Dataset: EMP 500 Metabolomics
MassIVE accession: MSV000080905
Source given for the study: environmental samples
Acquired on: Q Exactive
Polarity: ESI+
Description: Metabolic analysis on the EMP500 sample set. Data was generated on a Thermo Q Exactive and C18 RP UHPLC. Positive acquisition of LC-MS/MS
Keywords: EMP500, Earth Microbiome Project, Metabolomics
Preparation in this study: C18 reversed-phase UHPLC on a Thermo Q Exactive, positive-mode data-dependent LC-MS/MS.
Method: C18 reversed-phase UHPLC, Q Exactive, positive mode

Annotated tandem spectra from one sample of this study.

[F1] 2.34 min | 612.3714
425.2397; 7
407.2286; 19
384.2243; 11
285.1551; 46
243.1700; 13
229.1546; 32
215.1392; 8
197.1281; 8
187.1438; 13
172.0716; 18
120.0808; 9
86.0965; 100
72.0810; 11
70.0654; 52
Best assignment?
C28H50N7O8+; most likely C28H49N7O8 as [M+H]+. No structure assigned. Estimated probability 0.94.
Fragment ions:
- 425.2397 C20H33N4O6+ loss of C8H17N3O2
- 407.2286 C20H31N4O5+
- 384.2243 C17H30N5O5+
- 243.1700 C12H23N2O3+
- 229.1546 C11H21N2O3+
- 215.1392 C10H19N2O3+
- 197.1281 C10H17N2O2+
- 187.1438 C9H19N2O2+
- 172.0716 C6H10N3O3+
- 120.0808 C8H10N+
- 86.0965 C5H12N+
- 72.0810 C4H10N+
- 70.0654 C4H8N+

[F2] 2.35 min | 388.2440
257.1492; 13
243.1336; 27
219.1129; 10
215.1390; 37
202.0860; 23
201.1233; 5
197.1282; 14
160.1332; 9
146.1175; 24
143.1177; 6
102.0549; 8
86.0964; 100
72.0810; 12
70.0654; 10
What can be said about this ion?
C18H34N3O6+; most likely C18H33N3O6 as [M+H]+. No structure assigned. Class: Polypeptides. Estimated probability 0.96.
Fragment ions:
- 257.1492 C12H21N2O4+ loss of C6H13NO2
- 243.1336 C11H19N2O4+ loss of C7H15NO2
- 215.1390 C10H19N2O3+ loss of C8H15NO3
- 202.0860 C12H12NO2+ loss of C6H22N2O4
- 201.1233 C9H17N2O3+ loss of C9H17NO3
- 197.1282 C10H17N2O2+ loss of C8H17NO4
- 160.1332 C8H18NO2+
- 146.1175 C7H16NO2+
- 143.1177 C7H15N2O+
- 102.0549 C4H8NO2+
- 86.0964 C5H12N+
- 72.0810 C4H10N+
- 70.0654 C4H8N+

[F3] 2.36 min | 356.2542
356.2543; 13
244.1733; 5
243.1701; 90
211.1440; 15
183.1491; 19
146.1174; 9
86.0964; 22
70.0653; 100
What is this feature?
Level 3: related to the [M+H]+ ion of diprotin A, CCC(C)C(N)C(=O)N1CCCC1C(=O)NC(C(=O)O)C(C)CC, with +CH2 (+14.0157 Da). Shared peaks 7, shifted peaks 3. That gives C18H33N3O4 ([M+H]+). Suggests one more CH2 (methylated form or homolog).
Fragment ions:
- 356.2543 precursor
- 243.1701 C12H23N2O3+ loss of C6H11NO
- 211.1440 C11H19N2O2+ loss of C7H15NO2
- 183.1491 C10H19N2O+ loss of C8H15NO3
- 146.1174 C7H16NO2+
- 86.0964 C5H12N+
- 70.0653 C4H8N+

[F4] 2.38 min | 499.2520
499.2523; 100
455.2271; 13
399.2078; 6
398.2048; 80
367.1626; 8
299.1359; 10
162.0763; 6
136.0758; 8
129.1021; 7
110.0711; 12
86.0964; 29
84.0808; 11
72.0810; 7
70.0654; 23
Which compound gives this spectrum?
Composition C24H36N4NaO6+; not identified further. Another ion of the same compound would help confirm this. Estimated probability 0.94.
Fragment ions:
- 499.2523 precursor
- 398.2048 C20H29N3NaO4+ loss of C4H7NO2
- 162.0763 C6H12NO4+
- 136.0758 C8H10NO+
- 129.1021 C6H13N2O+
- 110.0711 C5H8N3+
- 86.0964 C5H12N+
- 84.0808 C5H10N+
- 72.0810 C4H10N+
- 70.0654 C4H8N+

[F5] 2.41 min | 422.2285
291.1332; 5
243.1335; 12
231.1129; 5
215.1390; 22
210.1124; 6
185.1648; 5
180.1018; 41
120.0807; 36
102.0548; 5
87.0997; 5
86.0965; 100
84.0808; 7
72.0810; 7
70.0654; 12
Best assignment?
C21H32N3O6+; most likely C21H31N3O6 as [M+H]+. No structure assigned. Class: Polypeptides. Estimated probability 0.93.
Fragment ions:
- 291.1332 C15H19N2O4+ loss of C6H13NO2
- 243.1335 C11H19N2O4+ loss of C10H13NO2
- 231.1129 C13H15N2O2+ loss of C8H17NO4
- 215.1390 C10H19N2O3+
- 210.1124 C11H16NO3+
- 185.1648 C10H21N2O+
- 180.1018 C10H14NO2+
- 120.0807 C8H10N+
- 102.0548 C4H8NO2+
- 86.0965 C5H12N+
- 84.0808 C5H10N+
- 72.0810 C4H10N+
- 70.0654 C4H8N+

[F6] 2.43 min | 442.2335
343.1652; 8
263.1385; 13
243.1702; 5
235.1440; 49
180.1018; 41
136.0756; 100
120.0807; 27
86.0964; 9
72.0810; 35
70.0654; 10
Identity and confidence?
C24H32N3O5+; most likely C24H31N3O5 as [M+H]+. No structure assigned. Class: Polypeptides. Estimated probability 1.00.
Candidates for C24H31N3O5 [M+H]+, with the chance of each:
- COC(=O)C(Cc1ccccc1)NC(=O)C(Cc1ccc(O)cc1)NC(=O)C(N)C(C)C (in silico) (0.24)
- none of these (0.76)
Fragment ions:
- 343.1652 C19H23N2O4+ loss of C5H9NO
- 263.1385 C14H19N2O3+ loss of C10H13NO2
- 243.1702 C12H23N2O3+ loss of C12H9NO2
- 235.1440 C13H19N2O2+
- 180.1018 C10H14NO2+
- 136.0756 C8H10NO+
- 120.0807 C8H10N+
- 86.0964 C5H12N+
- 72.0810 C4H10N+
- 70.0654 C4H8N+

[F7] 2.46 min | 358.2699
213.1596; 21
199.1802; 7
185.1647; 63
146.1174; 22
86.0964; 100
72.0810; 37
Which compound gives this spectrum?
C18H36N3O4+; most likely C18H35N3O4 as [M+H]+. No structure assigned. Class: Polypeptides. Estimated probability 0.99.
Fragment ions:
- 213.1596 C11H21N2O2+ loss of C7H15NO2
- 199.1802 C11H23N2O+ loss of C7H13NO3
- 185.1647 C10H21N2O+ loss of C8H15NO3
- 146.1174 C7H16NO2+
- 86.0964 C5H12N+
- 72.0810 C4H10N+

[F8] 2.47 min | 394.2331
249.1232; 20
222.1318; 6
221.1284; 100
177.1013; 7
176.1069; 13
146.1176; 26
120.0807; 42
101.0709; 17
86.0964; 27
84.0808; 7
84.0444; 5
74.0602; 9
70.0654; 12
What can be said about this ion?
C20H32N3O5+; most likely C20H31N3O5 as [M+H]+. No structure assigned. Estimated probability 0.98.
Candidates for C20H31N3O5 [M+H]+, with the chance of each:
- COC(=O)C(CC(C)C)NC(=O)C(Cc1ccccc1)NC(=O)C(N)C(C)O (in silico) (0.15)
- CCC(C)C(NC(=O)C(Cc1ccccc1)NC(=O)C(N)C(C)O)C(=O)OC (in silico) (0.06)
- none of these (0.79)
Fragment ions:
- 249.1232 C13H17N2O3+ loss of C7H15NO2
- 221.1284 C12H17N2O2+ loss of C8H15NO3
- 177.1013 C10H13N2O+
- 176.1069 C11H14NO+
- 146.1176 C7H16NO2+
- 120.0807 C8H10N+
- 101.0709 C4H9N2O+
- 86.0964 C5H12N+
- 84.0808 C5H10N+
- 84.0444 C4H6NO+
- 74.0602 C3H8NO+
- 70.0654 C4H8N+

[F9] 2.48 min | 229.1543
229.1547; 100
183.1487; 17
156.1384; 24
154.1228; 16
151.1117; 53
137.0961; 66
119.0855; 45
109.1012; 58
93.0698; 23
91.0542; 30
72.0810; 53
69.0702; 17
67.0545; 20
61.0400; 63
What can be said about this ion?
C11H21N2O3+; most likely C11H20N2O3 as [M+H]+. No structure assigned. Estimated probability 0.95.
Candidates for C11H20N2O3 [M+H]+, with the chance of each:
- Desthiobiotin methyl ester, COC(=O)CCCCCC1NC(=O)NC1C (0.18)
- COC12CCC(C(NC(N)=O)C1O)C2(C)C (in silico) (0.03)
- none of these (0.79)
Fragment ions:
- 229.1547 precursor
- 183.1487 C10H19N2O+ loss of CH2O2
- 156.1384 C9H18NO+ loss of C2H3NO2
- 154.1228 C9H16NO+ loss of C2H5NO2
- 151.1117 C10H15O+ loss of CH6N2O2
- 137.0961 C9H13O+ loss of C2H8N2O2
- 119.0855 C9H11+ loss of C2H10N2O3
- 109.1012 C8H13+ loss of C3H8N2O3
- 93.0698 C7H9+ loss of C4H12N2O3
- 91.0542 C7H7+ loss of C4H14N2O3
- 72.0810 C4H10N+ loss of C7H11NO3
- 69.0702 C5H9+ loss of C6H12N2O3
- 67.0545 C5H7+ loss of C6H14N2O3

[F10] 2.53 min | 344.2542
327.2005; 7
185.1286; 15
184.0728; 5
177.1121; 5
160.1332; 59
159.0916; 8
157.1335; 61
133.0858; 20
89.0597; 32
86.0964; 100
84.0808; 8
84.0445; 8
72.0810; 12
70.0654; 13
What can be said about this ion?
C17H34N3O4+; most likely C17H33N3O4 as [M+H]+. No structure assigned. Class: Polypeptides. Estimated probability 0.94.
Fragment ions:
- 185.1286 C9H17N2O2+ loss of C8H17NO2
- 160.1332 C8H18NO2+ loss of C9H16N2O2
- 159.0916 C10H11N2+ loss of C7H23NO4
- 157.1335 C8H17N2O+ loss of C9H17NO3
- 86.0964 C5H12N+
- 84.0808 C5H10N+
- 84.0445 C4H6NO+
- 72.0810 C4H10N+
- 70.0654 C4H8N+

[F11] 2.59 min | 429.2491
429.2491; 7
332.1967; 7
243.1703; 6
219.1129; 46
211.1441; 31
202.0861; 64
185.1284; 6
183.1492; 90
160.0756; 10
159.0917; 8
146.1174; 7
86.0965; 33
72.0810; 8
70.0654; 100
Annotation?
C23H33N4O4+; most likely C23H32N4O4 as [M+H]+. No structure assigned. Estimated probability 0.99.
Candidates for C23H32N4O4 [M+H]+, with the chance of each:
- CCC(C)C(NC(=O)C1CCCN1)C(=O)NC(Cc1c[nH]c2ccccc12)C(=O)OC (in silico) (0.20)
- COC(=O)C(Cc1c[nH]c2ccccc12)NC(=O)C(CC(C)C)NC(=O)C1CCCN1 (in silico) (0.05)
- none of these (0.75)
Fragment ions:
- 429.2491 precursor
- 332.1967 C18H26N3O3+ loss of C5H7NO
- 243.1703 C12H23N2O3+ loss of C11H10N2O
- 219.1129 C12H15N2O2+
- 211.1441 C11H19N2O2+
- 202.0861 C12H12NO2+
- 185.1284 C9H17N2O2+
- 183.1492 C10H19N2O+
- 160.0756 C10H10NO+
- 159.0917 C10H11N2+
- 146.1174 C7H16NO2+
- 86.0965 C5H12N+
- 72.0810 C4H10N+
- 70.0654 C4H8N+

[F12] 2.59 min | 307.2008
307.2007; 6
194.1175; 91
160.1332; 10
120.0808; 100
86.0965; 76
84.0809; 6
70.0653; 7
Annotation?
Ion formula probably C17H27N2O3+. Another ion of the same compound would help confirm this. Estimated probability 0.59.
Fragment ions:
- 307.2007 precursor
- 194.1175 C11H16NO2+ loss of C6H11NO
- 160.1332 C8H18NO2+ loss of C9H9NO
- 120.0808 C8H10N+ loss of C9H17NO3
- 86.0965 C5H12N+
- 84.0809 C5H10N+
- 70.0653 C4H8N+

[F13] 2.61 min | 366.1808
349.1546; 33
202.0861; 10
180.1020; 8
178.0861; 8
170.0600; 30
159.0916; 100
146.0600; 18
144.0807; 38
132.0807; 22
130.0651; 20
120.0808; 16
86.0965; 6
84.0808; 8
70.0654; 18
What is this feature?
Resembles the [M+H]+ spectrum of Trp-Phe (NC(Cc1c[nH]c2ccccc12)C(=O)NC(Cc1ccccc1)C(=O)O, m/z 352.1656); the precursor differs by +CH2. 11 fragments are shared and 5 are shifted. Formula C21H23N3O3, [M+H]+. Reads as one more CH2 (methylated form or homolog). The link is tentative.
Fragment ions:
- 349.1546 C21H21N2O3+ loss of NH3
- 202.0861 C12H12NO2+ loss of C9H12N2O
- 180.1020 C10H14NO2+ loss of C11H10N2O
- 170.0600 C11H8NO+ loss of C10H16N2O2
- 159.0916 C10H11N2+
- 146.0600 C9H8NO+
- 144.0807 C10H10N+
- 132.0807 C9H10N+
- 130.0651 C9H8N+
- 120.0808 C8H10N+

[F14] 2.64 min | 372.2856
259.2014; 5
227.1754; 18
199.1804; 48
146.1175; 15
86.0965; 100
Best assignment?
C19H38N3O4+; most likely C19H37N3O4 as [M+H]+. No structure assigned. Estimated probability 0.99.
Fragment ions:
- 259.2014 C13H27N2O3+ loss of C6H11NO
- 227.1754 C12H23N2O2+ loss of C7H15NO2
- 199.1804 C11H23N2O+ loss of C8H15NO3
- 146.1175 C7H16NO2+
- 86.0965 C5H12N+

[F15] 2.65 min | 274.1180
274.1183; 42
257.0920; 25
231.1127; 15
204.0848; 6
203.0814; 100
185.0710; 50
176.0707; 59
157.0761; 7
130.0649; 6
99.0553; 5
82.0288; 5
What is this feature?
Composition C14H16N3O3+; not identified further. Estimated probability 0.98.
Fragment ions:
- 274.1183 precursor
- 257.0920 C14H13N2O3+ loss of NH3
- 231.1127 C13H15N2O2+ loss of HNCO
- 203.0814 C11H11N2O2+ loss of C3H5NO
- 185.0710 C11H9N2O+ loss of C3H7NO2
- 176.0707 C10H10NO2+ loss of C4H6N2O
- 157.0761 C10H9N2+ loss of C4H7NO3
- 130.0649 C9H8N+ loss of C5H8N2O3
- 99.0553 C4H7N2O+ loss of C10H9NO2
- 82.0288 C4H4NO+ loss of C10H12N2O2

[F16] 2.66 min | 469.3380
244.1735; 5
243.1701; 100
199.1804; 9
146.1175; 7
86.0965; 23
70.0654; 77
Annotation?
Composition C24H45N4O5+; not identified further. Class: Polypeptides. Estimated probability 1.00.
Fragment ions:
- 243.1701 C12H23N2O3+
- 199.1804 C11H23N2O+
- 146.1175 C7H16NO2+
- 86.0965 C5H12N+
- 70.0654 C4H8N+

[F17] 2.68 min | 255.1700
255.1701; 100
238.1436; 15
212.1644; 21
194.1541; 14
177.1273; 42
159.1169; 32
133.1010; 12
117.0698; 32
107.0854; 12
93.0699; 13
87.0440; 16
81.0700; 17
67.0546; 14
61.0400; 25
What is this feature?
Ion formula probably C13H23N2O3+. Estimated probability 0.70.
Fragment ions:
- 255.1701 precursor
- 238.1436 C13H20NO3+ loss of NH3
- 212.1644 C12H22NO2+ loss of HNCO
- 194.1541 C12H20NO+ loss of CH3NO2
- 177.1273 C12H17O+ loss of CH6N2O2
- 159.1169 C12H15+ loss of CH8N2O3
- 133.1010 C10H13+ loss of C3H10N2O3
- 117.0698 C9H9+ loss of C4H14N2O3
- 107.0854 C8H11+ loss of C5H12N2O3
- 93.0699 C7H9+ loss of C6H14N2O3
- 87.0440 C4H7O2+ loss of C9H16N2O
- 81.0700 C6H9+ loss of C7H14N2O3
- 67.0546 C5H7+ loss of C8H16N2O3

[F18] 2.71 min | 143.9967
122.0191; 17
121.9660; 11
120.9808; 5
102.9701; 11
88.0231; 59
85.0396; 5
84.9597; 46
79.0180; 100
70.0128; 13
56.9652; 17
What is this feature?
No confident match or formula.

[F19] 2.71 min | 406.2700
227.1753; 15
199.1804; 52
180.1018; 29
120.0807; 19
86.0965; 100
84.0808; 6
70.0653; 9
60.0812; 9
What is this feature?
C22H36N3O4+; most likely C22H35N3O4 as [M+H]+. No structure assigned. Class: Polypeptides. Estimated probability 0.96.
Candidates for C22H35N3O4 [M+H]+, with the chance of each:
- COC(=O)C(Cc1ccccc1)NC(=O)C(CC(C)C)NC(=O)C(N)CC(C)C (in silico) (0.19)
- none of these (0.81)
Fragment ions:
- 227.1753 C12H23N2O2+ loss of C10H13NO2
- 199.1804 C11H23N2O+
- 180.1018 C10H14NO2+
- 120.0807 C8H10N+
- 86.0965 C5H12N+
- 84.0808 C5H10N+
- 70.0653 C4H8N+
- 60.0812 C3H10N+

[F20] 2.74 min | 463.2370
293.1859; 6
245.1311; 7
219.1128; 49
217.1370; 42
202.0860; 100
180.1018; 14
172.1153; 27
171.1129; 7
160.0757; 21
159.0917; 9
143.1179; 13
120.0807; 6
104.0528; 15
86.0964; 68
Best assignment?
C23H35N4O4S+; most likely C23H34N4O4S as [M+H]+. No structure assigned. Class: Carboxylic acids and derivatives. Estimated probability 0.99.
Candidates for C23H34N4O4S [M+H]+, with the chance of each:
- CCC(C)C(NC(=O)C(N)CCSC)C(=O)NC(Cc1c[nH]c2ccccc12)C(=O)OC (in silico) (0.20)
- CCC(C)C(N)C(=O)NC(CCSC)C(=O)NC(Cc1c[nH]c2ccccc12)C(=O)OC (in silico) (0.03)
- none of these (0.77)
Fragment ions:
- 293.1859 C16H25N2O3+ loss of C7H10N2OS
- 245.1311 C11H21N2O2S+
- 219.1128 C12H15N2O2+
- 217.1370 C10H21N2OS+
- 202.0860 C12H12NO2+
- 180.1018 C10H14NO2+
- 172.1153 C9H18NS+
- 171.1129 C8H15N2O2+
- 160.0757 C10H10NO+
- 159.0917 C10H11N2+
- 143.1179 C7H15N2O+
- 120.0807 C8H10N+
- 104.0528 C4H10NS+
- 86.0964 C5H12N+
